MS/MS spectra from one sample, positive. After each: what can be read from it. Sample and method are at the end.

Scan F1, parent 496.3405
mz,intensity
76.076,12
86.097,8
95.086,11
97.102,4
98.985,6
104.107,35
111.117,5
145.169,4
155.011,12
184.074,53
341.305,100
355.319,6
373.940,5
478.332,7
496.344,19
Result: The ion is C24H51NO7P+. Class: Glycerophospholipids. Confidence 1.00. Elutes at 6.5 min.
Annotated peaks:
76.076: C3H10NO+
86.097: C5H12N+
95.086: C7H11+
97.102: C7H13+
98.985: H4O4P+
104.107: C5H14NO+
111.117: C8H15+
155.011: C3H8O5P+
184.074: C5H15NO4P+
341.305: C21H41O3+ (C3H10NO4P lost)
478.332: C24H49NO6P+ (H2O lost)
496.344: C24H51NO7P+ precursor

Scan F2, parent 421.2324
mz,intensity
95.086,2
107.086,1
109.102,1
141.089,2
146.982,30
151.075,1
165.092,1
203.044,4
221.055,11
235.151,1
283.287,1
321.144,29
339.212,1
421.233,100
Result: Likely formula C18H39O7P ([M+Na]+, ion C18H39NaO7P+). Class: Organic phosphoric acids and derivatives. Confidence 0.99. Elutes at 6.4 min.
Annotated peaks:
95.086: C7H11+
107.086: C8H11+
109.102: C8H13+
141.089: C6H14NaO2+
146.982: C2H5NaO4P+
151.075: C9H11O2+
165.092: C10H13O2+
203.044: C6H13NaO4P+
221.055: C6H15NaO5P+
321.144: C12H27NaO6P+ (C6H12O lost)
421.233: C18H39NaO7P+ precursor
Chance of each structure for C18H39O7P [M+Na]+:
Tri(butoxyethyl)phosphate, CCCCOCCOP(=O)(OCCOCCCC)OCCOCCCC: 17%
other: 83%

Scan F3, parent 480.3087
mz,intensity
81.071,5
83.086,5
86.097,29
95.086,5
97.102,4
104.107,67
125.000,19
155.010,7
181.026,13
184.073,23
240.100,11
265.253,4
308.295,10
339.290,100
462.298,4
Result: The ion is C23H47NO7P+. Class: Glycerophospholipids. Confidence 1.00. Elutes at 6.1 min.
Annotated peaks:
81.071: C6H9+
83.086: C6H11+
86.097: C5H12N+
95.086: C7H11+
97.102: C7H13+
104.107: C5H14NO+
125.000: C2H6O4P+
155.010: C3H8O5P+
181.026: C5H10O5P+
184.073: C5H15NO4P+
240.100: C8H19NO5P+
265.253: C18H33O+
308.295: C20H38NO+ (C3H9O6P lost)
339.290: C21H39O3+ (C2H8NO4P lost)
462.298: C23H45NO6P+ (H2O lost)

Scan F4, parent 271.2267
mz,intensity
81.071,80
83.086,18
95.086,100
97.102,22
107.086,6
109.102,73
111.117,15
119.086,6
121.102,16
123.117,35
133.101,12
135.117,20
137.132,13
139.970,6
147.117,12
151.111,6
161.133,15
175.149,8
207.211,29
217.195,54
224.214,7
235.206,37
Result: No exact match. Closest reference: 12-Hydroxy lauric acid, O=C(O)CCCCCCCCCCCO ([M+H]+ 217.1798), shifted by +54.0470 (+C4H6). So [M+H]+ of C16H30O3. The link is tentative. Elutes at 6.5 min.
Annotated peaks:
81.071: C6H9+ (C10H22O3 lost)
83.086: C6H11+ (C10H20O3 lost)
95.086: C7H11+ (C9H20O3 lost)
97.102: C7H13+ (C9H18O3 lost)
107.086: C8H11+ (C8H20O3 lost)
109.102: C8H13+ (C8H18O3 lost)
111.117: C8H15+ (C8H16O3 lost)
123.117: C9H15+ (C7H16O3 lost)
133.101: C10H13+ (C6H18O3 lost)
135.117: C10H15+ (C6H16O3 lost)
137.132: C10H17+ (C6H14O3 lost)
147.117: C11H15+ (C5H16O3 lost)
175.149: C13H19+ (C3H12O3 lost)
217.195: C16H25+ (3 H2O lost)
235.206: C16H27O+ (2 H2O lost)

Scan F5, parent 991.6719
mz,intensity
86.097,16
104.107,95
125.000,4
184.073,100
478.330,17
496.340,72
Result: The ion is C48H101N2O14P2+. Class: Glycerophospholipids. Confidence 0.98. Elutes at 6.0 min.
Annotated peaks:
86.097: C5H12N+
104.107: C5H14NO+
125.000: C2H6O4P+
184.073: C5H15NO4P+
478.330: C24H49NO6P+
496.340: C24H51NO7P+

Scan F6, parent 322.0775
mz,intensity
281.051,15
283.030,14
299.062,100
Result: Not annotated. Elutes at 6.6 min.

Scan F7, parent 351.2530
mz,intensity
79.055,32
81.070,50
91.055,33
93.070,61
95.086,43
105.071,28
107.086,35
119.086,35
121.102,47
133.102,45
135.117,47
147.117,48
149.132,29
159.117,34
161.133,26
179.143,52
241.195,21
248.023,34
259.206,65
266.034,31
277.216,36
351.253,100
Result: The ion is C21H35O4+. Confidence 1.00. Elutes at 5.9 min.
Annotated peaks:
79.055: C6H7+
81.070: C6H9+
91.055: C7H7+
93.070: C7H9+
95.086: C7H11+
105.071: C8H9+
107.086: C8H11+
119.086: C9H11+
133.102: C10H13+
135.117: C10H15+
147.117: C11H15+
149.132: C11H17+
159.117: C12H15+ (C9H20O4 lost)
161.133: C12H17+ (C9H18O4 lost)
179.143: C12H19O+ (C9H16O3 lost)
259.206: C18H27O+ (C3H8O3 lost)
351.253: C21H35O4+ precursor

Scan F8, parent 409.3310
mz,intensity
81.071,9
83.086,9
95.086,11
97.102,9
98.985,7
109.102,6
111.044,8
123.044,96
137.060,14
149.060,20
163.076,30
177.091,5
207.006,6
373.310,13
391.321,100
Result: Likely formula C25H44O4 ([M+H]+, ion C25H45O4+). Class: Fatty Acyls. Confidence 0.98. Elutes at 6.5 min.
Annotated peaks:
81.071: C6H9+
83.086: C6H11+
95.086: C7H11+
97.102: C7H13+
109.102: C8H13+
111.044: C6H7O2+
123.044: C7H7O2+
137.060: C8H9O2+
149.060: C9H9O2+
163.076: C10H11O2+
177.091: C11H13O2+
373.310: C25H41O2+ (2 H2O lost)
391.321: C25H43O3+ (H2O lost)

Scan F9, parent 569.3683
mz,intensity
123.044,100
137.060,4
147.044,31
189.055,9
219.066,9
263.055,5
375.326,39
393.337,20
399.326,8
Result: Likely formula C31H52O9 ([M+H]+, ion C31H53O9+). Confidence 0.97. Elutes at 6.5 min.
Annotated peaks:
123.044: C7H7O2+
137.060: C8H9O2+
147.044: C9H7O2+
189.055: C11H9O3+
219.066: C12H11O4+
263.055: C13H11O6+
375.326: C25H43O2+ (C6H10O7 lost)
393.337: C25H45O3+ (C6H8O6 lost)
399.326: C27H43O2+ (C4H10O7 lost)

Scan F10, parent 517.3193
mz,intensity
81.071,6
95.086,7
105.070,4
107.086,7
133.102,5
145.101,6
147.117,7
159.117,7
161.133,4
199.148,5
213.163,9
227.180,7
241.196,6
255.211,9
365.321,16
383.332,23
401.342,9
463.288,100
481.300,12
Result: Level 3: related to the [M+H]+ ion of 5beta-Cholestane-3alpha,7alpha,12alpha,26-tetrol, CC(CO)CCCC(C)C1CCC2C3C(O)CC4CC(O)CCC4(C)C3CC(O)C12C, with +O3S (+79.9568 Da). So [M+H]+ of C27H48O7S. The formula is firmer than the structure. Elutes at 6.4 min.
Annotated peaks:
95.086: C7H11+
105.070: C8H9+
107.086: C8H11+
133.102: C10H13+
145.101: C11H13+
147.117: C11H15+
159.117: C12H15+
161.133: C12H17+
199.148: C15H19+
227.180: C17H23+
241.196: C18H25+
255.211: C19H27+
463.288: C27H43O4S+ (3 H2O lost)
481.300: C27H45O5S+ (2 H2O lost)

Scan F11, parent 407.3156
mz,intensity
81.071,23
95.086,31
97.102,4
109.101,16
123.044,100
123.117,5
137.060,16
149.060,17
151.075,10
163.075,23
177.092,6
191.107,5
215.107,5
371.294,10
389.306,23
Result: The ion is C25H43O4+. Class: Fatty Acyls. Confidence 1.00. Elutes at 6.4 min.
Annotated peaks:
81.071: C6H9+
95.086: C7H11+
97.102: C7H13+
109.101: C8H13+
123.044: C7H7O2+
123.117: C9H15+
137.060: C8H9O2+
149.060: C9H9O2+
151.075: C9H11O2+
163.075: C10H11O2+
177.092: C11H13O2+
191.107: C12H15O2+
215.107: C14H15O2+ (C11H28O2 lost)
389.306: C25H41O3+ (H2O lost)

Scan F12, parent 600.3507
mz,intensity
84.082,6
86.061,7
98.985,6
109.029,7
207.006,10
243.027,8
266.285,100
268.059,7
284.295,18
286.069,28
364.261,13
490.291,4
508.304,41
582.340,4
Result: C27H55NO11P+ fits the precursor and fragments; [M+H]+ of C27H54NO11P. Structure not assigned. Elutes at 6.0 min.
Annotated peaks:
84.082: C5H10N+
86.061: C4H8NO+
98.985: H4O4P+
109.029: C6H5O2+
207.006: C6H8O6P+
243.027: C6H12O8P+
266.285: C18H36N+
268.059: C8H15NO7P+
284.295: C18H38NO+
286.069: C8H17NO8P+
508.304: C24H47NO8P+ (C3H8O3 lost)
582.340: C27H53NO10P+ (H2O lost)

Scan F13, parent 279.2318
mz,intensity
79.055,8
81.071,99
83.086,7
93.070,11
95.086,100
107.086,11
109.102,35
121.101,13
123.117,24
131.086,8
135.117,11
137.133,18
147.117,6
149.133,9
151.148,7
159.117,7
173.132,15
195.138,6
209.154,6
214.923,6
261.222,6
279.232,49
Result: Lipid FA 18:3 (C18H30O2, [M+H]+), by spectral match. Double-bond position and branching are not determined. Class: fatty acid. Elutes at 6.2 min.
Annotated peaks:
79.055: C6H7+
81.071: C6H9+ (C12H22O2 lost)
83.086: C6H11+ (C12H20O2 lost)
93.070: C7H9+ (C11H22O2 lost)
95.086: C7H11+ (C11H20O2 lost)
107.086: C8H11+ (C10H20O2 lost)
109.102: C8H13+ (C10H18O2 lost)
123.117: C9H15+ (C9H16O2 lost)
131.086: C10H11+ (C8H20O2 lost)
135.117: C10H15+ (C8H16O2 lost)
137.133: C10H17+ (C8H14O2 lost)
147.117: C11H15+ (C7H16O2 lost)
149.133: C11H17+ (C7H14O2 lost)
151.148: C11H19+ (C7H12O2 lost)
195.138: C12H19O2+ (C6H12 lost)
209.154: C13H21O2+ (C5H10 lost)
261.222: C18H29O+ (H2O lost)
279.232: C18H31O2+ precursor

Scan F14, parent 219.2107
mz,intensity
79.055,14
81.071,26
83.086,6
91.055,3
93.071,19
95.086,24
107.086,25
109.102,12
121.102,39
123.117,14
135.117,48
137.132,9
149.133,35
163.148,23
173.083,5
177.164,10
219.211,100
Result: The ion is C16H27+. Confidence 1.00. Elutes at 6.2 min.
Annotated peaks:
79.055: C6H7+ (C10H20 lost)
81.071: C6H9+ (C10H18 lost)
83.086: C6H11+ (C10H16 lost)
91.055: C7H7+ (C9H20 lost)
93.071: C7H9+ (C9H18 lost)
95.086: C7H11+ (C9H16 lost)
107.086: C8H11+ (C8H16 lost)
109.102: C8H13+ (C8H14 lost)
123.117: C9H15+ (C7H12 lost)
135.117: C10H15+ (C6H12 lost)
137.132: C10H17+ (C6H10 lost)
149.133: C11H17+ (C5H10 lost)
163.148: C12H19+ (C4H8 lost)
177.164: C13H21+ (C3H6 lost)
219.211: C16H27+ precursor

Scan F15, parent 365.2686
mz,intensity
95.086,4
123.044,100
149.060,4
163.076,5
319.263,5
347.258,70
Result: Likely formula C22H36O4 ([M+H]+, ion C22H37O4+). Confidence 0.98. Elutes at 6.4 min.
Annotated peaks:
95.086: C7H11+
123.044: C7H7O2+
149.060: C9H9O2+
163.076: C10H11O2+
319.263: C21H35O2+ (CH2O2 lost)
347.258: C22H35O3+ (H2O lost)

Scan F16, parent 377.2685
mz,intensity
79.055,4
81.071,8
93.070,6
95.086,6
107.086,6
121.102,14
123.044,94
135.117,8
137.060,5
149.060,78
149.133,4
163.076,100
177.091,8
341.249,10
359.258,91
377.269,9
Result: The ion is C23H37O4+. Confidence 0.99. Elutes at 6.5 min.
Annotated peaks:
79.055: C6H7+
81.071: C6H9+
93.070: C7H9+
95.086: C7H11+
107.086: C8H11+
123.044: C7H7O2+
135.117: C10H15+
137.060: C8H9O2+
149.060: C9H9O2+
149.133: C11H17+
163.076: C10H11O2+
177.091: C11H13O2+
341.249: C23H33O2+ (2 H2O lost)
359.258: C23H35O3+ (H2O lost)
377.269: C23H37O4+ precursor

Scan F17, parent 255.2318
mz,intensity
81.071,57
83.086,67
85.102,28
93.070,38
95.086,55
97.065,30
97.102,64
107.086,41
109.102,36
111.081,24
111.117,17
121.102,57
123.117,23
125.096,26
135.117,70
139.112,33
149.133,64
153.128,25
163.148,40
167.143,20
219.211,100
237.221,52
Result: The ion is C16H31O2+. Class: Fatty Acyls. Confidence 1.00. Elutes at 6.2 min.
Annotated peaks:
81.071: C6H9+ (C10H22O2 lost)
83.086: C6H11+ (C10H20O2 lost)
85.102: C6H13+ (C10H18O2 lost)
93.070: C7H9+ (C9H22O2 lost)
95.086: C7H11+ (C9H20O2 lost)
97.065: C6H9O+ (C10H22O lost)
97.102: C7H13+ (C9H18O2 lost)
107.086: C8H11+ (C8H20O2 lost)
109.102: C8H13+ (C8H18O2 lost)
111.081: C7H11O+ (C9H20O lost)
111.117: C8H15+ (C8H16O2 lost)
123.117: C9H15+ (C7H16O2 lost)
125.096: C8H13O+ (C8H18O lost)
135.117: C10H15+ (C6H16O2 lost)
139.112: C9H15O+ (C7H16O lost)
153.128: C10H17O+ (C6H14O lost)
167.143: C11H19O+ (C5H12O lost)
219.211: C16H27+ (2 H2O lost)
237.221: C16H29O+ (H2O lost)

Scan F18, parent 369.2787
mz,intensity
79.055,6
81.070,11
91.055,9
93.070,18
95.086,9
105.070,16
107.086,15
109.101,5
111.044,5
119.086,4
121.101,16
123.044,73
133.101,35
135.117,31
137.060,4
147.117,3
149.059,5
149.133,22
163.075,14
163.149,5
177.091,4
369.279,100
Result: The ion is C25H37O2+. Confidence 0.97. Elutes at 6.6 min.
Annotated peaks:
79.055: C6H7+
81.070: C6H9+
91.055: C7H7+
93.070: C7H9+
95.086: C7H11+
105.070: C8H9+
107.086: C8H11+
109.101: C8H13+
111.044: C6H7O2+
119.086: C9H11+
123.044: C7H7O2+
133.101: C10H13+
135.117: C10H15+
137.060: C8H9O2+
147.117: C11H15+
149.059: C9H9O2+
149.133: C11H17+
163.075: C10H11O2+
163.149: C12H19+
177.091: C11H13O2+ (C14H24 lost)
369.279: C25H37O2+ precursor

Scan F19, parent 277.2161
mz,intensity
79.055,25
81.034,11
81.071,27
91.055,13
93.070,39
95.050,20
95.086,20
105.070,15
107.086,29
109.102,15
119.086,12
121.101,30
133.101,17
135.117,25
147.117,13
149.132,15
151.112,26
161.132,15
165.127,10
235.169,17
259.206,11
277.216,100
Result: The ion is C18H29O2+. Confidence 1.00. Elutes at 6.4 min.
Annotated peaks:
79.055: C6H7+ (C12H22O2 lost)
81.034: C5H5O+ (C13H24O lost)
81.071: C6H9+ (C12H20O2 lost)
91.055: C7H7+ (C11H22O2 lost)
93.070: C7H9+ (C11H20O2 lost)
95.050: C6H7O+ (C12H22O lost)
95.086: C7H11+ (C11H18O2 lost)
105.070: C8H9+ (C10H20O2 lost)
107.086: C8H11+ (C10H18O2 lost)
109.102: C8H13+ (C10H16O2 lost)
119.086: C9H11+ (C9H18O2 lost)
133.101: C10H13+ (C8H16O2 lost)
135.117: C10H15+ (C8H14O2 lost)
147.117: C11H15+ (C7H14O2 lost)
149.132: C11H17+ (C7H12O2 lost)
151.112: C10H15O+ (C8H14O lost)
161.132: C12H17+ (C6H12O2 lost)
165.127: C11H17O+ (C7H12O lost)
235.169: C15H23O2+ (C3H6 lost)
259.206: C18H27O+ (H2O lost)
277.216: C18H29O2+ precursor

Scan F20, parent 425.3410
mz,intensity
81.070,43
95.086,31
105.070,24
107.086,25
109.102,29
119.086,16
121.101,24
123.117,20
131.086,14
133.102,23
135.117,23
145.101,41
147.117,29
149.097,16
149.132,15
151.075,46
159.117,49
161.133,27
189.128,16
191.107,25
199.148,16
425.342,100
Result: The ion is C29H45O2+. Class: Steroids and steroid derivatives. Confidence 1.00. Elutes at 6.3 min.
Annotated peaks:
81.070: C6H9+
95.086: C7H11+
105.070: C8H9+
107.086: C8H11+
109.102: C8H13+
119.086: C9H11+
123.117: C9H15+
131.086: C10H11+
133.102: C10H13+
135.117: C10H15+
145.101: C11H13+
147.117: C11H15+
149.097: C10H13O+
149.132: C11H17+
151.075: C9H11O2+
159.117: C12H15+
161.133: C12H17+
189.128: C13H17O+
191.107: C12H15O2+
199.148: C15H19+
425.342: C29H45O2+ precursor

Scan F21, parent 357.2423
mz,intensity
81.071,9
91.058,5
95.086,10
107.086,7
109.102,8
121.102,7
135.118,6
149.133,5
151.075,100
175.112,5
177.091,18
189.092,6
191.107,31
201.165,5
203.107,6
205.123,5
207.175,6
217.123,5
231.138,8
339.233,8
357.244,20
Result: The ion is C23H33O3+. Confidence 0.99. Elutes at 6.4 min.
Annotated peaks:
81.071: C6H9+
95.086: C7H11+
107.086: C8H11+
109.102: C8H13+
135.118: C10H15+
149.133: C11H17+
151.075: C9H11O2+
175.112: C12H15O+ (C11H18O2 lost)
177.091: C11H13O2+ (C12H20O lost)
189.092: C12H13O2+ (C11H20O lost)
191.107: C12H15O2+ (C11H18O lost)
201.165: C15H21+ (C8H12O3 lost)
203.107: C13H15O2+ (C10H18O lost)
205.123: C13H17O2+ (C10H16O lost)
207.175: C14H23O+ (C9H10O2 lost)
217.123: C14H17O2+ (C9H16O lost)
231.138: C15H19O2+ (C8H14O lost)
339.233: C23H31O2+ (H2O lost)
357.244: C23H33O3+ precursor

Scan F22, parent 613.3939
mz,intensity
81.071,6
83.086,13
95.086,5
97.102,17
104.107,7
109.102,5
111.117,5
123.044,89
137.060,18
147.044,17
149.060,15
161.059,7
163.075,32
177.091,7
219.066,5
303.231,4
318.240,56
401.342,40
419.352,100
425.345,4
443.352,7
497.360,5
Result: Likely formula C33H56O10 ([M+H]+, ion C33H57O10+). Confidence 0.91. Elutes at 6.1 min.
Annotated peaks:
81.071: C6H9+
83.086: C6H11+
95.086: C7H11+
97.102: C7H13+
109.102: C8H13+
111.117: C8H15+
123.044: C7H7O2+
137.060: C8H9O2+
147.044: C9H7O2+
149.060: C9H9O2+
161.059: C10H9O2+
163.075: C10H11O2+
177.091: C11H13O2+
219.066: C12H11O4+
401.342: C27H45O2+
419.352: C27H47O3+ (C6H10O7 lost)
443.352: C29H47O3+ (C4H10O7 lost)

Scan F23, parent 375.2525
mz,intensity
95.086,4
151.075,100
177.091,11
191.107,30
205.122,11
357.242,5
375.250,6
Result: The ion is C23H35O4+. Confidence 1.00. Elutes at 6.4 min.
Annotated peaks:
95.086: C7H11+
151.075: C9H11O2+
177.091: C11H13O2+ (C12H22O2 lost)
191.107: C12H15O2+ (C11H20O2 lost)
205.122: C13H17O2+ (C10H18O2 lost)
375.250: C23H35O4+ precursor

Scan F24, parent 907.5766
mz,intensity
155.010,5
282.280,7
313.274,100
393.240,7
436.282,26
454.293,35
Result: The ion is C42H89N2O14P2+. Class: Glycerophospholipids. Confidence 0.99. Elutes at 6.0 min.
Annotated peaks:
282.280: C18H36NO+
313.274: C19H37O3+
436.282: C21H43NO6P+
454.293: C21H45NO7P+

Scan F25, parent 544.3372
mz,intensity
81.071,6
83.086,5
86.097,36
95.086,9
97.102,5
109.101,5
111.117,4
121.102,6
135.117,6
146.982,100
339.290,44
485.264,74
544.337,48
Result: Likely formula C26H52NO7P ([M+Na]+, ion C26H52NNaO7P+). Class: Glycerophospholipids. Confidence 0.95. Elutes at 6.1 min.
Annotated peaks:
81.071: C6H9+
83.086: C6H11+
86.097: C5H12N+
95.086: C7H11+
97.102: C7H13+
109.101: C8H13+
111.117: C8H15+
135.117: C10H15+
146.982: C2H5NaO4P+
339.290: C21H39O3+
485.264: C23H43NaO7P+ (C3H9N lost)
544.337: C26H52NNaO7P+ precursor

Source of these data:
Source: Mus musculus
MS platform: Q Exactive
Sample: treatment: iron-supplemented diet (0.6% Fe); extract: methanol-water (4:1); material: feces; time: day 0; health: healthy; method: C18 reverse phase, ESI positive, Q Exactive, microflow
Title: 09182020 Mouse diet study microflow
